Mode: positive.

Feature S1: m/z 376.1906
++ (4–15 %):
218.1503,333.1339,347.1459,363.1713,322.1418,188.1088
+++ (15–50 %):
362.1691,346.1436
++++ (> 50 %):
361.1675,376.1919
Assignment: Ion formula C24H26NO3+; adduct and structure open. (p = 0.97). Observed at 323 s.
Assigned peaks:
  346.1436: C22H20NO3+ loss of C2H6
  361.1675: C23H23NO3+•
  376.1919: C24H26NO3+ (precursor)

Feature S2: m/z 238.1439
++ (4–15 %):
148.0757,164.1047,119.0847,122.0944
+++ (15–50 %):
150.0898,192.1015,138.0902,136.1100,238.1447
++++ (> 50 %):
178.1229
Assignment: Ion formula C13H20NO3+; adduct and structure open. (p = 0.97). Observed at 326 s.
Assigned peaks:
  119.0847: C9H11+
  148.0757: C9H10NO+ loss of C4H10O2
  178.1229: C11H16NO+ loss of C2H4O2
  192.1015: C11H14NO2+ loss of C2H6O
  238.1447: C13H20NO3+ (precursor)

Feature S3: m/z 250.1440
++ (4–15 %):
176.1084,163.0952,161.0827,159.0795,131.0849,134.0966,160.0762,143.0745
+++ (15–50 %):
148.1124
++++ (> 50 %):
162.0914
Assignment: Ion formula C14H20NO3+; adduct and structure open. (p = 1.00). Observed at 328 s.
Assigned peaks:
  131.0849: C10H11+
  134.0966: C9H12N+
  148.1124: C10H14N+
  159.0795: C11H11O+ loss of C3H9NO2
  160.0762: C10H10NO+ loss of C4H10O2
  162.0914: C10H12NO+ loss of C4H8O2

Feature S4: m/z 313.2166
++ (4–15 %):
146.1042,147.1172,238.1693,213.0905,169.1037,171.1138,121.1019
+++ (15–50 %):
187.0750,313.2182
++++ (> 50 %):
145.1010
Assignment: Ion formula C21H29O2+; adduct and structure open. (p = 0.99). Observed at 329 s.
Assigned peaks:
  121.1019: C9H13+
  145.1010: C11H13+
  147.1172: C11H15+
  187.0750: C12H11O2+
  213.0905: C14H13O2+
  313.2182: C21H29O2+ (precursor)

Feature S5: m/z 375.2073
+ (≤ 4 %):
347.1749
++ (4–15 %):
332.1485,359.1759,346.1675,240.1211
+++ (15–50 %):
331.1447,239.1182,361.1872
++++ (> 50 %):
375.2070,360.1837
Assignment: Likely formula C24H26N2O2 ([M+H]+, ion C24H27N2O2+). (p = 0.92). Observed at 332 s.
Assigned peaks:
  239.1182: C15H15N2O+
  331.1447: C21H19N2O2+ loss of C3H8
  347.1749: C22H23N2O2+ loss of C2H4
  359.1759: C23H23N2O2+ loss of CH4
  360.1837: C23H24N2O2+•
  375.2070: C24H27N2O2+ (precursor)

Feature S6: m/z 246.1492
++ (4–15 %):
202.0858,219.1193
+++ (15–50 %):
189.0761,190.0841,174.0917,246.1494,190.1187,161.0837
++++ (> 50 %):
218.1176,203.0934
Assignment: Ion formula C15H20NO2+; adduct and structure open. (p = 0.99). Observed at 341 s.
Assigned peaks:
  161.0837: C10H11NO+•
  174.0917: C11H12NO+ loss of C4H8O
  202.0858: C12H12NO2+ loss of C3H8
  203.0934: C12H13NO2+•
  218.1176: C13H16NO2+ loss of C2H4
  246.1494: C15H20NO2+ (precursor)

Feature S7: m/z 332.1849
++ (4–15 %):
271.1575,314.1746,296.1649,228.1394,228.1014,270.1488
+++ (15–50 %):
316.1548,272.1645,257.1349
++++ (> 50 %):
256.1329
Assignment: Ion formula C19H26NO4+; adduct and structure open. (p = 1.00). Observed at 344 s.
Assigned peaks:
  228.1014: C14H14NO2+
  256.1329: C16H18NO2+ loss of C3H8O2
  270.1488: C17H20NO2+ loss of C2H6O2
  271.1575: C17H21NO2+•
  272.1645: C17H22NO2+ loss of C2H4O2
  296.1649: C19H22NO2+ loss of 2 H2O
  314.1746: C19H24NO3+ loss of H2O
  316.1548: C18H22NO4+ loss of CH4

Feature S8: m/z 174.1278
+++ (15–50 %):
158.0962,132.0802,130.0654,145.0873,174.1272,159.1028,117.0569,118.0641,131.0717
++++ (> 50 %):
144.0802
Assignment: Ion formula C12H16N+; adduct and structure open. Likely class: Quinolines and derivatives. (p = 1.00). Observed at 354 s.
Possible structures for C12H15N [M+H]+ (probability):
  2,2,4-Trimethyl-1,2-dihydroquinoline, CC1=CC(C)(C)Nc2ccccc21 0.19
  2-ethyl-3-methyl-3,4-dihydroquinoline, CCC1=Nc2ccccc2CC1C 0.04
  4-ethyl-2-methyl-1,2-dihydroquinoline, CCC1=CC(C)Nc2ccccc21 0.03
  none of these 0.74
Assigned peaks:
  117.0569: C8H7N+•
  118.0641: C8H8N+ loss of C4H8
  130.0654: C9H8N+ loss of C3H8
  132.0802: C9H10N+ loss of C3H6
  144.0802: C10H10N+ loss of C2H6
  158.0962: C11H12N+ loss of CH4
  174.1272: C12H16N+ (precursor)

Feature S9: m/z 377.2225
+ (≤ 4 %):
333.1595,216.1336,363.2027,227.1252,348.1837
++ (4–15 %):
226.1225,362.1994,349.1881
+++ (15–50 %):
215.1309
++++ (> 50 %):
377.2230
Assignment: Ion formula C24H29N2O2+; adduct and structure open. (p = 0.96). Observed at 362 s.
Assigned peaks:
  215.1309: C14H17NO+•
  226.1225: C15H16NO+
  333.1595: C21H21N2O2+ loss of C3H8
  348.1837: C22H24N2O2+•
  362.1994: C23H26N2O2+•
  377.2230: C24H29N2O2+ (precursor)

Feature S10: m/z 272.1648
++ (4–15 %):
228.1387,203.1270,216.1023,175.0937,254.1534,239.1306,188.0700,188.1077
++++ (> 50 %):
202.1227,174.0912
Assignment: Likely formula C17H21NO2 ([M+H]+, ion C17H22NO2+). (p = 0.96). Observed at 365 s.
Assigned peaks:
  174.0912: C11H12NO+ loss of C6H10O
  188.0700: C11H10NO2+ loss of C6H12
  188.1077: C12H14NO+ loss of C5H8O
  202.1227: C13H16NO+ loss of C4H6O
  216.1023: C13H14NO2+ loss of C4H8
  228.1387: C15H18NO+ loss of C2H4O
  239.1306: C16H17NO+•
  254.1534: C17H20NO+ loss of H2O

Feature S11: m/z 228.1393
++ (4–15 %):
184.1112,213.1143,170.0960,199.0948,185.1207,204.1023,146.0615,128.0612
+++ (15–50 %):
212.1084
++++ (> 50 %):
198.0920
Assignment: Ion formula C15H18NO+; adduct and structure open. (p = 0.98). Observed at 366 s.
Assigned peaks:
  170.0960: C12H12N+ loss of C3H6O
  184.1112: C13H14N+ loss of C2H4O
  198.0920: C13H12NO+ loss of C2H6

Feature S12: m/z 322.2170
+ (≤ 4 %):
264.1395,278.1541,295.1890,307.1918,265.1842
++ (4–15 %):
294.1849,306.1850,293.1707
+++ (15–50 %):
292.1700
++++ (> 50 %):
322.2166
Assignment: Ion formula C22H28NO+; adduct and structure open. (p = 0.98). Observed at 370 s.
Assigned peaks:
  278.1541: C19H20NO+ loss of C3H8
  292.1700: C20H22NO+ loss of C2H6
  294.1849: C20H24NO+ loss of C2H4
  306.1850: C21H24NO+ loss of CH4
  307.1918: C21H25NO+•
  322.2166: C22H28NO+ (precursor)

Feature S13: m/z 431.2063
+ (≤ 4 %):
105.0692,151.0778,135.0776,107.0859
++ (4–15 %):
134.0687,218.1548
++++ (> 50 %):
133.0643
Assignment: Likely formula C24H30O7 ([M+H]+, ion C24H31O7+). Likely class: Benzene and substituted derivatives. (p = 0.91). Observed at 373 s.
Assigned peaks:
  133.0643: C9H9O+

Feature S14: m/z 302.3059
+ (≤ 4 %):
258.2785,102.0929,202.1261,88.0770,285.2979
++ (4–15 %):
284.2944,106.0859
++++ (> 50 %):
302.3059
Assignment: Ion formula C18H40NO2+; adduct and structure open. (p = 1.00). Observed at 387 s.
Assigned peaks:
  258.2785: C16H36NO+ loss of C2H4O
  284.2944: C18H38NO+ loss of H2O
  302.3059: C18H40NO2+ (precursor)

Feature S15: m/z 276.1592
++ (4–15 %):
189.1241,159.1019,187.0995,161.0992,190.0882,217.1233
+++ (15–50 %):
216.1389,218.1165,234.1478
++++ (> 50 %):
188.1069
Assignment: Ion formula C16H22NO3+; adduct and structure open. (p = 0.98). Observed at 400 s.
Assigned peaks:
  159.1019: C8H15O3+
  188.1069: C12H14NO+ loss of C4H8O2
  216.1389: C14H18NO+ loss of C2H4O2
  234.1478: C14H20NO2+ loss of C2H2O

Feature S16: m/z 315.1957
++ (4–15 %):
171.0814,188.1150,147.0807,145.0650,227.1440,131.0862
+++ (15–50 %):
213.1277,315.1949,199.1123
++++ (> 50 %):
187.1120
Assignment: 1,4a-dimethyl-9-oxo-7-propan-2-yl-3,4,10,10a-tetrahydro-2H-phenanthrene-1-carboxylic acid, C20H26O3, [M+H]+, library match (level 2). SMILES CC(C)c1ccc2c(c1)C(=O)CC1C(C)(C(=O)O)CCCC21C. Class: Lipids and lipid-like molecules / Prenol lipids. Observed at 408 s.
Assigned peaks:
  131.0862: C10H11+
  145.0650: C10H9O+
  147.0807: C10H11O+
  187.1120: C13H15O+
  199.1123: C14H15O+
  213.1277: C15H17O+
  315.1949: C20H27O3+ (precursor)

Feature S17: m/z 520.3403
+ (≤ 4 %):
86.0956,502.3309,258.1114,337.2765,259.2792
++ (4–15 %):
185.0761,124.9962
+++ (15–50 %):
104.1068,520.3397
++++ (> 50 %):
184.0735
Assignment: [M+H]+ of LPC 18:2, C26H50NO7P (rule-based lipid annotation). Observed at 410 s.
Assigned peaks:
  104.1068: C5H14NO+
  184.0735: C5H15NO4P+
  520.3397: C26H51NO7P+ (precursor)

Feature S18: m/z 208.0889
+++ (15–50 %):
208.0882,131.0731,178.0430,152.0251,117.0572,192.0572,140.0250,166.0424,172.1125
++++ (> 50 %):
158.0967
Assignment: Likely formula C12H14ClN ([M+H]+, ion C12H15ClN+). (p = 0.91). Observed at 426 s.
Assigned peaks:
  117.0572: C8H7N+•
  131.0731: C9H9N+•
  152.0251: C8H7ClN+ loss of C4H8
  158.0967: C11H12N+ loss of CH3Cl
  166.0424: C9H9ClN+ loss of C3H6
  172.1125: C12H14N+ loss of HCl
  192.0572: C11H11ClN+ loss of CH4
  208.0882: C12H15ClN+ (precursor)

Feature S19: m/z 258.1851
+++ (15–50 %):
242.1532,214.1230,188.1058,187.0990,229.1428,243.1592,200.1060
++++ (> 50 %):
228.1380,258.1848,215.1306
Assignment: Ion formula C17H24NO+; adduct and structure open. (p = 0.99). Observed at 447 s.
Assigned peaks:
  187.0990: C12H13NO+•
  200.1060: C13H14NO+ loss of C4H10
  214.1230: C14H16NO+ loss of C3H8
  215.1306: C14H17NO+•
  228.1380: C15H18NO+ loss of C2H6
  242.1532: C16H20NO+ loss of CH4
  258.1848: C17H24NO+ (precursor)

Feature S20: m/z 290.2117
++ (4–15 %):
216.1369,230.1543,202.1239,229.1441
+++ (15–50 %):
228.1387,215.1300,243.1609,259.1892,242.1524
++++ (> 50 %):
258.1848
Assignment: Likely formula C18H27NO2 ([M+H]+, ion C18H28NO2+). (p = 0.95). Observed at 455 s.
Assigned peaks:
  215.1300: C14H17NO+•
  228.1387: C15H18NO+ loss of C3H10O
  230.1543: C15H20NO+ loss of C3H8O
  243.1609: C16H21NO+•
  258.1848: C17H24NO+ loss of CH4O

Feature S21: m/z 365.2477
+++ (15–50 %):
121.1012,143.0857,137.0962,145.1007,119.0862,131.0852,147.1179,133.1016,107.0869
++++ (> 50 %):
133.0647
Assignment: Likely formula C25H32O2 ([M+H]+, ion C25H33O2+). Likely class: Prenol lipids. (p = 0.96). Observed at 478 s.
Possible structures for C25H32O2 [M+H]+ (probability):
  CC(C=O)=CC=CC=C(C)C=CC=C(C)C=CC1=C(C)C(=O)CCC1(C)C (in silico) 0.09
  CC(C=CC1=C(O)CCCC1(C)C)=CC=CC(C)=Cc1ccc(O)c(C)c1 0.04
  none of these 0.87
Assigned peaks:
  119.0862: C9H11+
  121.1012: C9H13+
  131.0852: C10H11+
  133.0647: C9H9O+
  133.1016: C10H13+
  137.0962: C9H13O+
  143.0857: C11H11+
  145.1007: C11H13+

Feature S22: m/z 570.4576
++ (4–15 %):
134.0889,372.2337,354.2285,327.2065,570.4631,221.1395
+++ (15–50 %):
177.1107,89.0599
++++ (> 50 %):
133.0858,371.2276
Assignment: Likely formula C29H60O9 ([M+NH4]+, ion C29H64NO9+). Likely class: Organooxygen compounds. (p = 0.94). Observed at 486 s.
Possible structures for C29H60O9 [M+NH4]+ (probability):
  CCCCCCCCCCCC(C)OCCOCCOCCOCCOCCOCCOCCOCCO 0.26
  CCCCCCCCCCCCCOCCOCCOCCOCCOCCOCCOCCOCCO 0.14
  CCCCCCCCCCC(CC)OCCOCCOCCOCCOCCOCCOCCOCCO (in silico) 0.04
  CCCCCCC(CCCCCC)OCCOCCOCCOCCOCCOCCOCCOCCO (in silico) 0.03
  none of these 0.53
Assigned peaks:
  89.0599: C4H9O2+
  133.0858: C6H13O3+
  371.2276: C16H35O9+
  570.4631: C29H64NO9+ (precursor)

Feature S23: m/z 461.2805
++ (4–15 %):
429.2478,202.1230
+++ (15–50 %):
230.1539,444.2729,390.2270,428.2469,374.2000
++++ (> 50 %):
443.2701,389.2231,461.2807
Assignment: Likely formula C29H36N2O3 ([M+H]+, ion C29H37N2O3+). (p = 0.82). Observed at 488 s.
Assigned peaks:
  202.1230: C13H16NO+
  230.1539: C15H20NO+
  374.2000: C24H26N2O2+•
  389.2231: C25H29N2O2+ loss of C4H8O
  428.2469: C28H32N2O2+•
  443.2701: C29H35N2O2+ loss of H2O
  461.2807: C29H37N2O3+ (precursor)

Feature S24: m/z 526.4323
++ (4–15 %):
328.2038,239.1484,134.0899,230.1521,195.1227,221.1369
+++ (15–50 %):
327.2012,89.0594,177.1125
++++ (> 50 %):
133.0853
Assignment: Likely formula C27H56O8 ([M+NH4]+, ion C27H60NO8+). Likely class: Organooxygen compounds. (p = 0.97). Observed at 488 s.
Possible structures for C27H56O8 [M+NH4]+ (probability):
  CCCCCCCCCCCCCOCCOCCOCCOCCOCCOCCOCCO 0.19
  CCCCCCCCCCCC(C)OCCOCCOCCOCCOCCOCCOCCO (in silico) 0.10
  none of these 0.71
Assigned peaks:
  195.1227: C8H19O5+
  239.1484: C10H23O6+
  327.2012: C14H31O8+

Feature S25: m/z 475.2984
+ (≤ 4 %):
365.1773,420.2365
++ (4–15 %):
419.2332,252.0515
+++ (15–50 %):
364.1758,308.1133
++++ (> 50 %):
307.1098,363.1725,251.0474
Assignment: Likely formula C28H43O4P ([M+H]+, ion C28H44O4P+). Likely class: Organic phosphoric acids and derivatives. (p = 0.90). Observed at 495 s.
Possible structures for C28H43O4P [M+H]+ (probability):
  bis(2,4-ditert-butylphenyl) hydrogen phosphate, CC(C)(C)c1ccc(OP(=O)(O)Oc2ccc(C(C)(C)C)cc2C(C)(C)C)c(C(C)(C)C)c1 0.30
  bis(2,6-ditert-butylphenyl) hydrogen phosphate, CC(C)(C)c1cccc(C(C)(C)C)c1OP(=O)(O)Oc1c(C(C)(C)C)cccc1C(C)(C)C 0.07
  CC(C)(C)CC(C)(C)c1ccc(OP(=O)(O)Oc2ccc(C(C)(C)CC(C)(C)C)cc2)cc1 0.04
  bis(3,5-ditert-butylphenyl) hydrogen phosphate, CC(C)(C)c1cc(OP(=O)(O)Oc2cc(C(C)(C)C)cc(C(C)(C)C)c2)cc(C(C)(C)C)c1 0.03
  none of these 0.56
Assigned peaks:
  251.0474: C12H12O4P+
  307.1098: C16H20O4P+
  363.1725: C20H28O4P+
  419.2332: C24H36O4P+ loss of C4H8

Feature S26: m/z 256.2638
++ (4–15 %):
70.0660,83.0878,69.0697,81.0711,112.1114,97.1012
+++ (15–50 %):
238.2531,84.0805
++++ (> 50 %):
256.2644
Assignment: Ion formula C16H34NO+; adduct and structure open. (p = 1.00). Observed at 552 s.
Assigned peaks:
  69.0697: C5H9+
  70.0660: C4H8N+
  84.0805: C5H10N+
  97.1012: C7H13+
  112.1114: C7H14N+
  238.2531: C16H32N+ loss of H2O
  256.2644: C16H34NO+ (precursor)

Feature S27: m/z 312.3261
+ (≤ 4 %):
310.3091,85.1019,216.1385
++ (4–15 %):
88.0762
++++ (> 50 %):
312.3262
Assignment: Likely formula C20H41NO ([M+H]+, ion C20H42NO+). (p = 0.97). Observed at 565 s.
Possible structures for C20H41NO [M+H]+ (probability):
  4-hexadecylmorpholine, CCCCCCCCCCCCCCCCN1CCOCC1 0.10
  N-hexadecyl-2-methylpropanamide, CCCCCCCCCCCCCCCCNC(=O)C(C)C 0.05
  N-hexadecylbutanamide, CCCCCCCCCCCCCCCCNC(=O)CCC 0.04
  none of these 0.81
Assigned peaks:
  85.1019: C6H13+
  88.0762: C4H10NO+
  312.3262: C20H42NO+ (precursor)

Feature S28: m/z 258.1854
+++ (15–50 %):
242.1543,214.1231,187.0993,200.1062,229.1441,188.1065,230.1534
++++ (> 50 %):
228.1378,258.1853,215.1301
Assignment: Ion formula C17H24NO+; adduct and structure open. (p = 0.99). Observed at 575 s.
Assigned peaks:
  187.0993: C12H13NO+•
  188.1065: C12H14NO+ loss of C5H10
  200.1062: C13H14NO+ loss of C4H10
  214.1231: C14H16NO+ loss of C3H8
  215.1301: C14H17NO+•
  228.1378: C15H18NO+ loss of C2H6
  230.1534: C15H20NO+ loss of C2H4
  242.1543: C16H20NO+ loss of CH4
  258.1853: C17H24NO+ (precursor)

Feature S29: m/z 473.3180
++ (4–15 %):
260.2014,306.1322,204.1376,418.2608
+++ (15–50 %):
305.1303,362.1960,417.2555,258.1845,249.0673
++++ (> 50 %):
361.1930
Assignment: Likely formula C29H45O3P ([M+H]+, ion C29H46O3P+). Likely class: Benzene and substituted derivatives. (p = 0.93). Observed at 587 s.
Possible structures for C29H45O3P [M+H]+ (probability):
  CC(C)(C)c1ccc(OP(C)(=O)Oc2ccc(C(C)(C)C)cc2C(C)(C)C)c(C(C)(C)C)c1 0.25
  bis(2,4-ditert-butylphenyl) methyl phosphite, COP(Oc1ccc(C(C)(C)C)cc1C(C)(C)C)Oc1ccc(C(C)(C)C)cc1C(C)(C)C 0.14
  Cc1cc(C(C)(C)C)c(OP(O)Oc2ccc(C(C)(C)C)cc2C(C)(C)C)c(C(C)(C)C)c1 0.11
  none of these 0.50
Assigned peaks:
  249.0673: C13H14O3P+
  305.1303: C17H22O3P+
  361.1930: C21H30O3P+
  417.2555: C25H38O3P+ loss of C4H8

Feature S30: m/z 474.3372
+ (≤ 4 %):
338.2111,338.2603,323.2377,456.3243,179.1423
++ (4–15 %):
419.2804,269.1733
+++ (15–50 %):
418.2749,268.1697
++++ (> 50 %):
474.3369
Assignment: Formula only (level 4): ion C32H44NO2+; adduct uncertain. Observed at 601 s.
Assigned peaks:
  179.1423: C12H19O+
  268.1697: C18H22NO+
  323.2377: C23H31O+
  338.2111: C22H28NO2+
  338.2603: C24H34O+•
  418.2749: C28H36NO2+ loss of C4H8
  456.3243: C32H42NO+ loss of H2O
  474.3369: C32H44NO2+ (precursor)

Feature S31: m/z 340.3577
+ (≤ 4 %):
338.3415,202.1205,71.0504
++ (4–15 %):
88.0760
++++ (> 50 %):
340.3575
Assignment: Likely formula C22H45NO ([M+H]+, ion C22H46NO+). (p = 0.98). Observed at 601 s.
Possible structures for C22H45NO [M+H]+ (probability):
  N-octadecylbutanamide, CCCCCCCCCCCCCCCCCCNC(=O)CCC 0.35
  4-octadecylmorpholine, CCCCCCCCCCCCCCCCCCN1CCOCC1 0.04
  Docosanamide, CCCCCCCCCCCCCCCCCCCCCC(N)=O 0.04
  2-methyl-N-octadecylpropanamide, CCCCCCCCCCCCCCCCCCNC(=O)C(C)C 0.03
  none of these 0.54
Assigned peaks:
  88.0760: C4H10NO+
  340.3575: C22H46NO+ (precursor)

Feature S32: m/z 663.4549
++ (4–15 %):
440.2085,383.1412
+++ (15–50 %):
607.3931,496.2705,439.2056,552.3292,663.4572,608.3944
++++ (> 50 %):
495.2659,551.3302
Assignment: Putatively Tris(2,4-di-tert-butylphenyl)phosphate (C42H63O4P, [M+H]+): CC(C)(C)c1ccc(OP(=O)(Oc2ccc(C(C)(C)C)cc2C(C)(C)C)Oc2ccc(C(C)(C)C)cc2C(C)(C)C)c(C(C)(C)C)c1. (Organic acids and derivatives / Organic phosphoric acids and derivatives). Observed at 706 s.
Assigned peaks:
  383.1412: C22H24O4P+
  495.2659: C30H40O4P+
  551.3302: C34H48O4P+
  607.3931: C38H56O4P+ loss of C4H8
  663.4572: C42H64O4P+ (precursor)

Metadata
Source given for the study: food metagenome
Instrument: maXis
Sample: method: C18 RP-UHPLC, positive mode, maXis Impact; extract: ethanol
Title: GFOP - Food - Plate8 normalLQ
